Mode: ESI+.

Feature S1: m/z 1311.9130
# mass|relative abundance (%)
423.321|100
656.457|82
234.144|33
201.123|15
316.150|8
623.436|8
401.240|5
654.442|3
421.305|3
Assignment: Composition C66H123N10O16+; not identified further. Estimated probability 0.93. Retention time: 12.3 min.
Annotated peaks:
  m/z 234.144 C9H20N3O4+

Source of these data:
Organism: Tenacibaculum
Mass spectrometer: impact II
Study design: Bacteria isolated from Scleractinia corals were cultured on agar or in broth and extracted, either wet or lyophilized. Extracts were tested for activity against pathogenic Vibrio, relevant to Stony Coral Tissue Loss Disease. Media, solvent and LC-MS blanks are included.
Strain: Cn-5-1
Medium: agar
Extract: Lyophilized
Study: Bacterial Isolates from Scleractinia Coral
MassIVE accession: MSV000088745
